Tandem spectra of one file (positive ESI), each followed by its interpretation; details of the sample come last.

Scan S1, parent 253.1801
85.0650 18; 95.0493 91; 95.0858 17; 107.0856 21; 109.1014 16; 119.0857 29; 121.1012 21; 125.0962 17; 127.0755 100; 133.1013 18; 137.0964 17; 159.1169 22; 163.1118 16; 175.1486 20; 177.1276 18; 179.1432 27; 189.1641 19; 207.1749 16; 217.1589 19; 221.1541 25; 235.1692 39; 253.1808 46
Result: Ion formula C15H25O3+; adduct and structure open. RT = 8.8 min.
Fragment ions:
  85.0650 = C5H9O+
  95.0493 = C6H7O+
  95.0858 = C7H11+
  107.0856 = C8H11+
  109.1014 = C8H13+
  119.0857 = C9H11+
  125.0962 = C8H13O+
  127.0755 = C7H11O2+
  133.1013 = C10H13+
  137.0964 = C9H13O+
  159.1169 = C12H15+ (C3H10O3 lost)
  163.1118 = C11H15O+ (C4H10O2 lost)
  175.1486 = C13H19+ (C2H6O3 lost)
  177.1276 = C12H17O+ (C3H8O2 lost)
  179.1432 = C12H19O+ (C3H6O2 lost)
  189.1641 = C14H21+ (CH2O2 + H2O lost)
  207.1749 = C14H23O+ (CH2O2 lost)
  217.1589 = C15H21O+ (2 H2O lost)
  221.1541 = C14H21O2+ (CH4O lost)
  235.1692 = C15H23O2+ (H2O lost)
  253.1808 = precursor

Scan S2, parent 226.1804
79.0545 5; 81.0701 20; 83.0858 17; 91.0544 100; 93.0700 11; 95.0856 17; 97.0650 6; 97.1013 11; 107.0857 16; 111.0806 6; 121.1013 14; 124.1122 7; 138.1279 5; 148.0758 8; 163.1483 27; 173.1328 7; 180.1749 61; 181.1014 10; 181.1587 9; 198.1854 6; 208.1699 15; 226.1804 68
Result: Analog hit: Brassylic acid | O=C(O)CCCCCCCCCCCC(=O)O | [M+H-H2O]+ | delta -0.9840 | +HN -O. That gives C13H24NO2+. The link is tentative. RT = 8.9 min.
Fragment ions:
  79.0545 = C6H7+
  81.0701 = C6H9+
  83.0858 = C6H11+
  91.0544 = C7H7+
  93.0700 = C7H9+
  95.0856 = C7H11+
  97.0650 = C6H9O+
  97.1013 = C7H13+
  107.0857 = C8H11+
  111.0806 = C7H11O+
  124.1122 = C8H14N+
  138.1279 = C9H16N+ (C4H8O2 lost)
  163.1483 = C12H19+ (CH5NO2 lost)
  173.1328 = C13H17+ (2 H2O + NH3 lost)
  180.1749 = C12H22N+ (CH2O2 lost)
  181.1587 = C12H21O+ (CH3NO lost)
  208.1699 = C13H22NO+ (H2O lost)
  226.1804 = precursor

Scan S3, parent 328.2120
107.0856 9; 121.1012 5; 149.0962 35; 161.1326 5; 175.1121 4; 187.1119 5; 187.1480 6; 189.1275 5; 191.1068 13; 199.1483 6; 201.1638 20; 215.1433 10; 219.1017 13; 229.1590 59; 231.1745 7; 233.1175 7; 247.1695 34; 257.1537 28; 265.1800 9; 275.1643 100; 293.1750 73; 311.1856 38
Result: Ion C17H30NO5+, likely [M+NH4]+ of C17H26O5; structure open. RT = 9.0 min.
Fragment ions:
  107.0856 = C8H11+
  149.0962 = C10H13O+
  161.1326 = C12H17+
  175.1121 = C12H15O+
  187.1480 = C14H19+
  199.1483 = C15H19+
  201.1638 = C15H21+
  215.1433 = C15H19O+
  229.1590 = C16H21O+ (CH9NO4 lost)
  231.1745 = C16H23O+ (CH7NO4 lost)
  233.1175 = C14H17O3+ (C3H13NO2 lost)
  247.1695 = C16H23O2+ (CH7NO3 lost)
  257.1537 = C17H21O2+ (H9NO3 lost)
  265.1800 = C16H25O3+ (CH5NO2 lost)
  275.1643 = C17H23O3+ (2 H2O + NH3 lost)
  293.1750 = C17H25O4+ (H2O + NH3 lost)
  311.1856 = C17H27O5+ (NH3 lost)

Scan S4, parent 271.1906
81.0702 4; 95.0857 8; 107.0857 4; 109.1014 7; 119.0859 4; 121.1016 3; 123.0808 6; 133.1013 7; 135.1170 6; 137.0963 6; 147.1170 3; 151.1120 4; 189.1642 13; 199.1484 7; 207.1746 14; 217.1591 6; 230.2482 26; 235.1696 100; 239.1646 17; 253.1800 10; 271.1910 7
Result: Ion formula C15H27O4+; adduct and structure open. RT = 8.8 min.
Fragment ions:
  95.0857 = C7H11+
  107.0857 = C8H11+
  109.1014 = C8H13+
  133.1013 = C10H13+
  135.1170 = C10H15+
  137.0963 = C9H13O+
  189.1642 = C14H21+ (CH6O4 lost)
  199.1484 = C15H19+ (H8O4 lost)
  207.1746 = C14H23O+ (CH2O2 + H2O lost)
  217.1591 = C15H21O+ (3 H2O lost)
  235.1696 = C15H23O2+ (2 H2O lost)
  239.1646 = C14H23O3+ (CH4O lost)
  253.1800 = C15H25O3+ (H2O lost)
  271.1910 = precursor

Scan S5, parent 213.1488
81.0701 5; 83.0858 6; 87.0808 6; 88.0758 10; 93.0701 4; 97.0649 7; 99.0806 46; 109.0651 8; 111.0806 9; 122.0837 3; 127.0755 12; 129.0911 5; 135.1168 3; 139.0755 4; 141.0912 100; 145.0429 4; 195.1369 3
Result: Ion formula C12H21O3+; adduct and structure open. RT = 8.6 min.
Fragment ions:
  81.0701 = C6H9+
  83.0858 = C6H11+
  87.0808 = C5H11O+
  93.0701 = C7H9+
  97.0649 = C6H9O+
  99.0806 = C6H11O+
  109.0651 = C7H9O+
  111.0806 = C7H11O+
  127.0755 = C7H11O2+ (C5H10O lost)
  129.0911 = C7H13O2+ (C5H8O lost)
  141.0912 = C8H13O2+ (C4H8O lost)

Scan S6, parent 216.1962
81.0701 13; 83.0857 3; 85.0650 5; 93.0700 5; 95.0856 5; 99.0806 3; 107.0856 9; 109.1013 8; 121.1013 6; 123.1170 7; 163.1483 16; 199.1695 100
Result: Ion formula C12H26NO2+; adduct and structure open. Likely class: Organooxygen compounds. RT = 8.8 min.
Fragment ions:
  81.0701 = C6H9+
  85.0650 = C5H9O+
  93.0700 = C7H9+
  95.0856 = C7H11+
  107.0856 = C8H11+
  109.1013 = C8H13+
  123.1170 = C9H15+ (C3H11NO2 lost)
  163.1483 = C12H19+ (2 H2O + NH3 lost)
  199.1695 = C12H23O2+ (NH3 lost)

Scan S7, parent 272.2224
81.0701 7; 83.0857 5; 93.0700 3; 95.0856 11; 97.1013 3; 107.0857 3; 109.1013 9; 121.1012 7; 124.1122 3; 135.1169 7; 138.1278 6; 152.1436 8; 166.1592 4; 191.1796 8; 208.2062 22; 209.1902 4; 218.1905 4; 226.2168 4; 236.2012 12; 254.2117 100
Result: Ion C15H30NO3+, likely [M+H]+ of C15H29NO3; structure open. RT = 8.6 min.
Fragment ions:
  81.0701 = C6H9+
  83.0857 = C6H11+
  95.0856 = C7H11+
  109.1013 = C8H13+
  135.1169 = C10H15+
  138.1278 = C9H16N+
  152.1436 = C10H18N+
  166.1592 = C11H20N+
  191.1796 = C14H23+ (CH7NO3 lost)
  208.2062 = C14H26N+ (CH2O2 + H2O lost)
  209.1902 = C14H25O+ (CH5NO2 lost)
  218.1905 = C15H24N+ (3 H2O lost)
  226.2168 = C14H28NO+ (CH2O2 lost)
  236.2012 = C15H26NO+ (2 H2O lost)
  254.2117 = C15H28NO2+ (H2O lost)
Ranked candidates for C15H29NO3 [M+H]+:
  16% 15-amino-15-oxopentadecanoic acid, NC(=O)CCCCCCCCCCCCCC(=O)O (in silico)
  84% not listed

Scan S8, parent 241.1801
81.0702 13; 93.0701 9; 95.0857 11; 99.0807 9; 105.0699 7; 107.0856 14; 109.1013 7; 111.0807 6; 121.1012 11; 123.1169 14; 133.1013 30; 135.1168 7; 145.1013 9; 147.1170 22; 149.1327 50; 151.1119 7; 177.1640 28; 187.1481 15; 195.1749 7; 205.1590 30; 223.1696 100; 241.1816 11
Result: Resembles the [M+H]+ spectrum of FA 18:2;O (m/z 297.2424); the precursor differs by -C4H8. Likely C14H24O3, observed as [M+H]+. Reads as C4H8 fewer (shorter chain). Treat the relationship as a lead only. RT = 8.7 min.
Fragment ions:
  81.0702 = C6H9+
  93.0701 = C7H9+
  95.0857 = C7H11+
  99.0807 = C6H11O+
  105.0699 = C8H9+
  107.0856 = C8H11+
  109.1013 = C8H13+
  111.0807 = C7H11O+
  123.1169 = C9H15+
  135.1168 = C10H15+
  145.1013 = C11H13+ (C3H12O3 lost)
  147.1170 = C11H15+ (C3H10O3 lost)
  149.1327 = C11H17+ (C3H8O3 lost)
  151.1119 = C10H15O+ (C4H10O2 lost)
  177.1640 = C13H21+ (CH2O2 + H2O lost)
  187.1481 = C14H19+ (3 H2O lost)
  195.1749 = C13H23O+ (CH2O2 lost)
  205.1590 = C14H21O+ (2 H2O lost)
  223.1696 = C14H23O2+ (H2O lost)
  241.1816 = precursor

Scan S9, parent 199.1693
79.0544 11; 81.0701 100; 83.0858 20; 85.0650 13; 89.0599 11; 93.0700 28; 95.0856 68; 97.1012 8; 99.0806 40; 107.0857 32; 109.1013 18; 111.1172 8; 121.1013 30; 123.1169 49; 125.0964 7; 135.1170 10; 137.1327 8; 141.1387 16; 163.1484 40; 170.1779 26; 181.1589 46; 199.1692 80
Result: Ion formula C12H23O2+; adduct and structure open. RT = 8.8 min.
Fragment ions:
  79.0544 = C6H7+
  81.0701 = C6H9+
  83.0858 = C6H11+
  85.0650 = C5H9O+
  93.0700 = C7H9+
  95.0856 = C7H11+
  97.1012 = C7H13+
  99.0806 = C6H11O+
  107.0857 = C8H11+ (C4H12O2 lost)
  109.1013 = C8H13+ (C4H10O2 lost)
  111.1172 = C8H15+ (C4H8O2 lost)
  123.1169 = C9H15+ (C3H8O2 lost)
  125.0964 = C8H13O+ (C4H10O lost)
  135.1170 = C10H15+ (C2H8O2 lost)
  137.1327 = C10H17+ (C2H6O2 lost)
  163.1484 = C12H19+ (2 H2O lost)
  181.1589 = C12H21O+ (H2O lost)
  199.1692 = precursor

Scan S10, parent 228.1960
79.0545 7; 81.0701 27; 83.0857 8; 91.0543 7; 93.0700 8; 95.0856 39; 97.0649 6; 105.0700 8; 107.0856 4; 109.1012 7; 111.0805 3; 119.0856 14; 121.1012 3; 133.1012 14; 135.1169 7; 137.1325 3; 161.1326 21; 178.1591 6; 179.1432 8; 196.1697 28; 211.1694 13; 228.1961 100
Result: Ion C13H26NO2+, likely [M+H]+ of C13H25NO2; structure open. RT = 8.4 min.
Fragment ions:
  79.0545 = C6H7+
  81.0701 = C6H9+
  83.0857 = C6H11+
  91.0543 = C7H7+
  93.0700 = C7H9+
  95.0856 = C7H11+
  97.0649 = C6H9O+
  105.0700 = C8H9+
  107.0856 = C8H11+
  109.1012 = C8H13+
  111.0805 = C7H11O+
  119.0856 = C9H11+
  133.1012 = C10H13+ (C3H13NO2 lost)
  135.1169 = C10H15+ (C3H11NO2 lost)
  137.1325 = C10H17+ (C3H9NO2 lost)
  161.1326 = C12H17+ (CH9NO2 lost)
  178.1591 = C12H20N+ (CH6O2 lost)
  179.1432 = C12H19O+ (CH7NO lost)
  196.1697 = C12H22NO+ (CH4O lost)
  211.1694 = C13H23O2+ (NH3 lost)
  228.1961 = precursor

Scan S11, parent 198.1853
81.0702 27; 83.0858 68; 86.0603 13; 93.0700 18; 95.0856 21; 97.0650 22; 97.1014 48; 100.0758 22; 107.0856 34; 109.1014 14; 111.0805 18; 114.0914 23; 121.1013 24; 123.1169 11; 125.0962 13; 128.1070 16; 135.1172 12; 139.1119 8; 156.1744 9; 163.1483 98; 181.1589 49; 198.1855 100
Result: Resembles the [M+H-H2O]+ spectrum of 3-hydroxylauric acid (CCCCCCCCCC(O)CC(=O)O, m/z 199.1693); the precursor differs by +HN -O. That gives C12H24NO+. Reads as O replaced by NH (such as acid to amide). RT = 8.9 min.
Fragment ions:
  81.0702 = C6H9+
  83.0858 = C6H11+
  86.0603 = C4H8NO+
  93.0700 = C7H9+
  95.0856 = C7H11+
  97.0650 = C6H9O+
  97.1014 = C7H13+
  100.0758 = C5H10NO+ (C7H14 lost)
  107.0856 = C8H11+ (C4H13NO lost)
  109.1014 = C8H13+ (C4H11NO lost)
  111.0805 = C7H11O+ (C5H13N lost)
  114.0914 = C6H12NO+ (C6H12 lost)
  123.1169 = C9H15+ (C3H9NO lost)
  125.0962 = C8H13O+ (C4H11N lost)
  128.1070 = C7H14NO+ (C5H10 lost)
  135.1172 = C10H15+ (C2H9NO lost)
  139.1119 = C9H15O+ (C3H9N lost)
  163.1483 = C12H19+ (H2O + NH3 lost)
  181.1589 = C12H21O+ (NH3 lost)
  198.1855 = precursor

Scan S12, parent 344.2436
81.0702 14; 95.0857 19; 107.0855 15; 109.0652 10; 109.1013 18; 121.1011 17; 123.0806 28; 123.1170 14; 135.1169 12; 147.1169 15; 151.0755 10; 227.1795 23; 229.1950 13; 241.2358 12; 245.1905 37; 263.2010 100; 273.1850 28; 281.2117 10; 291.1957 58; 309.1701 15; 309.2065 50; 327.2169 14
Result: Ion C18H34NO5+, likely [M+NH4]+ of C18H30O5; structure open. RT = 8.6 min.
Fragment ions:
  81.0702 = C6H9+
  95.0857 = C7H11+
  107.0855 = C8H11+
  109.0652 = C7H9O+
  109.1013 = C8H13+
  123.1170 = C9H15+
  135.1169 = C10H15+
  147.1169 = C11H15+
  151.0755 = C9H11O2+
  227.1795 = C17H23+
  229.1950 = C17H25+
  245.1905 = C17H25O+ (CH9NO4 lost)
  263.2010 = C17H27O2+ (CH7NO3 lost)
  273.1850 = C18H25O2+ (H9NO3 lost)
  281.2117 = C17H29O3+ (CH5NO2 lost)
  291.1957 = C18H27O3+ (2 H2O + NH3 lost)
  309.2065 = C18H29O4+ (H2O + NH3 lost)
  327.2169 = C18H31O5+ (NH3 lost)

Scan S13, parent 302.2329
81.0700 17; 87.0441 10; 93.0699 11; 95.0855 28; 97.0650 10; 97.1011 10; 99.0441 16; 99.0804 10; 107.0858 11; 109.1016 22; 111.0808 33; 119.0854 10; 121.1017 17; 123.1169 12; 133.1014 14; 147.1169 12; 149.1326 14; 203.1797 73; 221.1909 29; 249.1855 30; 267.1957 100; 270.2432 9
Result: Ion formula C16H32NO4+; adduct and structure open. RT = 8.6 min.
Fragment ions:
  81.0700 = C6H9+
  87.0441 = C4H7O2+
  93.0699 = C7H9+
  95.0855 = C7H11+
  97.0650 = C6H9O+
  97.1011 = C7H13+
  99.0441 = C5H7O2+
  99.0804 = C6H11O+
  107.0858 = C8H11+
  109.1016 = C8H13+
  111.0808 = C7H11O+
  119.0854 = C9H11+
  123.1169 = C9H15+
  133.1014 = C10H13+
  147.1169 = C11H15+
  149.1326 = C11H17+
  203.1797 = C15H23+ (CH9NO4 lost)
  221.1909 = C15H25O+ (CH7NO3 lost)
  249.1855 = C16H25O2+ (2 H2O + NH3 lost)
  267.1957 = C16H27O3+ (H2O + NH3 lost)

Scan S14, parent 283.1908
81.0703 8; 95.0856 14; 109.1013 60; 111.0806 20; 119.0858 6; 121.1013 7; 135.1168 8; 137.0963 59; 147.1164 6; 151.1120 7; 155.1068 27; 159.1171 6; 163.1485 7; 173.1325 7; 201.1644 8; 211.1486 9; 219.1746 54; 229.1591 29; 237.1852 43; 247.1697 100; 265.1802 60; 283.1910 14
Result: Ion formula C16H27O4+; adduct and structure open. RT = 8.5 min.
Fragment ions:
  81.0703 = C6H9+
  95.0856 = C7H11+
  109.1013 = C8H13+
  111.0806 = C7H11O+
  119.0858 = C9H11+
  135.1168 = C10H15+
  137.0963 = C9H13O+
  147.1164 = C11H15+
  151.1120 = C10H15O+
  155.1068 = C9H15O2+
  163.1485 = C12H19+
  173.1325 = C13H17+
  201.1644 = C15H21+ (CH6O4 lost)
  211.1486 = C16H19+ (H8O4 lost)
  219.1746 = C15H23O+ (CH2O2 + H2O lost)
  229.1591 = C16H21O+ (3 H2O lost)
  237.1852 = C15H25O2+ (CH2O2 lost)
  247.1697 = C16H23O2+ (2 H2O lost)
  265.1802 = C16H25O3+ (H2O lost)
  283.1910 = precursor

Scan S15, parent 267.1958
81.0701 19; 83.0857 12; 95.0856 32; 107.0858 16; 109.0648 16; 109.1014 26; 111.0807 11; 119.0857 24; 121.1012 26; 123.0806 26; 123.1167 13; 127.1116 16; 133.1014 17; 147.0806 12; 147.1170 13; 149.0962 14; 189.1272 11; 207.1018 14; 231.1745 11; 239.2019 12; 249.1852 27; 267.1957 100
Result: Ion formula C16H27O3+; adduct and structure open. RT = 8.7 min.
Fragment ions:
  81.0701 = C6H9+
  83.0857 = C6H11+
  95.0856 = C7H11+
  107.0858 = C8H11+
  109.0648 = C7H9O+
  109.1014 = C8H13+
  111.0807 = C7H11O+
  119.0857 = C9H11+
  123.1167 = C9H15+
  127.1116 = C8H15O+
  133.1014 = C10H13+
  147.1170 = C11H15+
  149.0962 = C10H13O+
  189.1272 = C13H17O+ (C3H10O2 lost)
  231.1745 = C16H23O+ (2 H2O lost)
  249.1852 = C16H25O2+ (H2O lost)
  267.1957 = precursor

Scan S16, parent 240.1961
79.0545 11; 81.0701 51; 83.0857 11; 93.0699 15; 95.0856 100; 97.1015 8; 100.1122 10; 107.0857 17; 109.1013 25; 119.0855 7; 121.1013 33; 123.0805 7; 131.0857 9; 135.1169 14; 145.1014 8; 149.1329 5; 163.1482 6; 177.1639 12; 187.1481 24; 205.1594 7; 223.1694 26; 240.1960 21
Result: Ion formula C14H26NO2+; adduct and structure open. RT = 8.4 min.
Fragment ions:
  79.0545 = C6H7+
  81.0701 = C6H9+
  83.0857 = C6H11+
  93.0699 = C7H9+
  95.0856 = C7H11+
  97.1015 = C7H13+
  107.0857 = C8H11+
  109.1013 = C8H13+
  119.0855 = C9H11+
  131.0857 = C10H11+
  135.1169 = C10H15+
  145.1014 = C11H13+ (C3H13NO2 lost)
  149.1329 = C11H17+ (C3H9NO2 lost)
  163.1482 = C12H19+ (C2H7NO2 lost)
  177.1639 = C13H21+ (CH5NO2 lost)
  187.1481 = C14H19+ (2 H2O + NH3 lost)
  205.1594 = C14H21O+ (H2O + NH3 lost)
  223.1694 = C14H23O2+ (NH3 lost)
  240.1960 = precursor

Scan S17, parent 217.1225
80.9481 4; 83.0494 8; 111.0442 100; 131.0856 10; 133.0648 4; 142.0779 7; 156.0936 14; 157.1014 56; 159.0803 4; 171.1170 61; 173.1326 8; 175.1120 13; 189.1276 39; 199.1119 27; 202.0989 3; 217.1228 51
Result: Ion formula C14H17O2+; adduct and structure open. RT = 8.8 min.
Fragment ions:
  83.0494 = C5H7O+
  111.0442 = C6H7O2+
  131.0856 = C10H11+ (C4H6O2 lost)
  133.0648 = C9H9O+ (C5H8O lost)
  156.0936 = C12H12+•
  157.1014 = C12H13+ (C2H4O2 lost)
  159.0803 = C11H11O+ (C3H6O lost)
  171.1170 = C13H15+ (CH2O2 lost)
  173.1326 = C13H17+ (CO2 lost)
  175.1120 = C12H15O+ (C2H2O lost)
  189.1276 = C13H17O+ (CO lost)
  199.1119 = C14H15O+ (H2O lost)
  217.1228 = precursor

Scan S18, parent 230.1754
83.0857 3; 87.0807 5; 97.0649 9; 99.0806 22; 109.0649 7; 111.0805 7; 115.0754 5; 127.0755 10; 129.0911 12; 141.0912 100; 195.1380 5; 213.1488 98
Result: Ion C12H24NO3+, likely [M+NH4]+ of C12H20O3; structure open. RT = 8.5 min.
Fragment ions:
  87.0807 = C5H11O+
  97.0649 = C6H9O+
  99.0806 = C6H11O+
  109.0649 = C7H9O+
  111.0805 = C7H11O+
  115.0754 = C6H11O2+
  127.0755 = C7H11O2+
  129.0911 = C7H13O2+
  141.0912 = C8H13O2+ (C4H11NO lost)
  195.1380 = C12H19O2+ (H2O + NH3 lost)
  213.1488 = C12H21O3+ (NH3 lost)

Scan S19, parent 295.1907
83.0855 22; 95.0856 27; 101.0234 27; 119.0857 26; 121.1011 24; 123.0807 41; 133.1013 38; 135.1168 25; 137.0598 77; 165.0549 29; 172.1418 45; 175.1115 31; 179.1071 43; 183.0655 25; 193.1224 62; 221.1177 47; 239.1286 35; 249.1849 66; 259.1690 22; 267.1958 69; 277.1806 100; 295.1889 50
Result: Ion formula C17H27O4+; adduct and structure open. RT = 8.7 min.
Fragment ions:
  83.0855 = C6H11+
  95.0856 = C7H11+
  101.0234 = C4H5O3+
  119.0857 = C9H11+
  133.1013 = C10H13+
  135.1168 = C10H15+
  137.0598 = C8H9O2+
  165.0549 = C9H9O3+
  175.1115 = C12H15O+
  179.1071 = C11H15O2+
  183.0655 = C9H11O4+
  193.1224 = C12H17O2+
  221.1177 = C13H17O3+ (C4H10O lost)
  239.1286 = C13H19O4+ (C4H8 lost)
  249.1849 = C16H25O2+ (CH2O2 lost)
  259.1690 = C17H23O2+ (2 H2O lost)
  267.1958 = C16H27O3+ (CO lost)
  277.1806 = C17H25O3+ (H2O lost)
  295.1889 = precursor

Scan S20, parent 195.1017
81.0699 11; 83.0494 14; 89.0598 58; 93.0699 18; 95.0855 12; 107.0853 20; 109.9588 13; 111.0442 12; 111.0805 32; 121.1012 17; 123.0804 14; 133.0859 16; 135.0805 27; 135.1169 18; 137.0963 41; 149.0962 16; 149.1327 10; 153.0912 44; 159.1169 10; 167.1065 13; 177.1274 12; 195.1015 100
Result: Ion formula C11H15O3+; adduct and structure open. RT = 8.4 min.
Fragment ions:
  81.0699 = C6H9+
  83.0494 = C5H7O+
  93.0699 = C7H9+
  95.0855 = C7H11+
  107.0853 = C8H11+ (C3H4O3 lost)
  111.0442 = C6H7O2+ (C5H8O lost)
  111.0805 = C7H11O+ (C4H4O2 lost)
  135.0805 = C9H11O+ (C2H4O2 lost)
  137.0963 = C9H13O+ (C2H2O2 lost)
  149.0962 = C10H13O+ (CH2O2 lost)
  153.0912 = C9H13O2+ (C2H2O lost)
  167.1065 = C10H15O2+ (CO lost)
  195.1015 = precursor

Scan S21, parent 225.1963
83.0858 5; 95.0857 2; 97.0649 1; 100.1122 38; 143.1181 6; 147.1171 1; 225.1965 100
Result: [M+H]+ of C13H24N2O: Dicyclohexylurea, O=C(NC1CCCCC1)NC1CCCCC1. Likely class: Organic carbonic acids and derivatives. RT = 8.4 min.
Fragment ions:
  83.0858 = C6H11+ (*C1CCCCC1)
  95.0857 = C7H11+
  100.1122 = C6H14N+ (*NC1CCCCC1)
  143.1181 = C7H15N2O+ (*NC(=O)NC1CCCCC1)
  225.1965 = precursor
Ranked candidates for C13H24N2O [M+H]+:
  95% Dicyclohexylurea, O=C(NC1CCCCC1)NC1CCCCC1
  5% not listed

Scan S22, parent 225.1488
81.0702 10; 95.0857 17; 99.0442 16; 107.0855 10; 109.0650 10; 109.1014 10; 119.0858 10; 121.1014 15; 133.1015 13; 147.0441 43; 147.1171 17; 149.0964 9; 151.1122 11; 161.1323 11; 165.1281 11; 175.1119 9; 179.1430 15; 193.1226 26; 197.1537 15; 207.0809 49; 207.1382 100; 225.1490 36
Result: Ion formula C13H21O3+; adduct and structure open. RT = 8.3 min.
Fragment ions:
  81.0702 = C6H9+
  95.0857 = C7H11+
  99.0442 = C5H7O2+
  107.0855 = C8H11+
  109.0650 = C7H9O+
  109.1014 = C8H13+
  119.0858 = C9H11+
  133.1015 = C10H13+ (C3H8O3 lost)
  147.1171 = C11H15+ (C2H6O3 lost)
  149.0964 = C10H13O+ (C3H8O2 lost)
  151.1122 = C10H15O+ (C3H6O2 lost)
  161.1323 = C12H17+ (CH2O2 + H2O lost)
  165.1281 = C11H17O+ (C2H4O2 lost)
  175.1119 = C12H15O+ (CH6O2 lost)
  179.1430 = C12H19O+ (CH2O2 lost)
  193.1226 = C12H17O2+ (CH4O lost)
  197.1537 = C12H21O2+ (CO lost)
  207.1382 = C13H19O2+ (H2O lost)
  225.1490 = precursor

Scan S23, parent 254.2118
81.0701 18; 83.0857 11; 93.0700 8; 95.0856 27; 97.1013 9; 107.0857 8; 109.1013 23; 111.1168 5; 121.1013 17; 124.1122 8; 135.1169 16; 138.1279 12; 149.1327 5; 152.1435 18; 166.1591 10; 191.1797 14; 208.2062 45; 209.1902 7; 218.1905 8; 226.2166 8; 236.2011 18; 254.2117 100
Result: Ion formula C15H28NO2+; adduct and structure open. RT = 8.6 min.
Fragment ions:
  81.0701 = C6H9+
  83.0857 = C6H11+
  93.0700 = C7H9+
  95.0856 = C7H11+
  97.1013 = C7H13+
  107.0857 = C8H11+
  109.1013 = C8H13+
  111.1168 = C8H15+
  124.1122 = C8H14N+
  135.1169 = C10H15+
  138.1279 = C9H16N+
  149.1327 = C11H17+
  152.1435 = C10H18N+
  166.1591 = C11H20N+ (C4H8O2 lost)
  191.1797 = C14H23+ (CH5NO2 lost)
  208.2062 = C14H26N+ (CH2O2 lost)
  209.1902 = C14H25O+ (CH3NO lost)
  218.1905 = C15H24N+ (2 H2O lost)
  226.2166 = C14H28NO+ (CO lost)
  236.2011 = C15H26NO+ (H2O lost)
  254.2117 = precursor

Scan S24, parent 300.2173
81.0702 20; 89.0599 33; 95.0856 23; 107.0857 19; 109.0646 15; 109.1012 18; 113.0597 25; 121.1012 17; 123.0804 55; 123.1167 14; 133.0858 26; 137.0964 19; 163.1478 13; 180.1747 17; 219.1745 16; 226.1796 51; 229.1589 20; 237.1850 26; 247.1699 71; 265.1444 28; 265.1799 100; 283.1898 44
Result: Ion formula C16H30NO4+; adduct and structure open. RT = 8.4 min.
Fragment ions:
  81.0702 = C6H9+
  95.0856 = C7H11+
  107.0857 = C8H11+
  109.0646 = C7H9O+
  109.1012 = C8H13+
  113.0597 = C6H9O2+
  123.1167 = C9H15+
  137.0964 = C9H13O+
  163.1478 = C12H19+
  180.1747 = C12H22N+
  219.1745 = C15H23O+ (CH7NO3 lost)
  226.1796 = C13H24NO2+ (C3H6O2 lost)
  229.1589 = C16H21O+ (H9NO3 lost)
  237.1850 = C15H25O2+ (CH5NO2 lost)
  247.1699 = C16H23O2+ (2 H2O + NH3 lost)
  265.1799 = C16H25O3+ (H2O + NH3 lost)
  283.1898 = C16H27O4+ (NH3 lost)

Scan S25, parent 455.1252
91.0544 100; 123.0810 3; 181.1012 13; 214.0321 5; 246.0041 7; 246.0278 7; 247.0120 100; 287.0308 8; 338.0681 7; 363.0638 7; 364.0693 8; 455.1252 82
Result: Unknown. RT = 8.8 min

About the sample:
Source given for the study: Ocean Environmental Samples
Mass spectrometer: Q Exactive
Method: Q Exactive LC-MS
Title: 220420 PlumesBlooms EnvMetabOrbi
MassIVE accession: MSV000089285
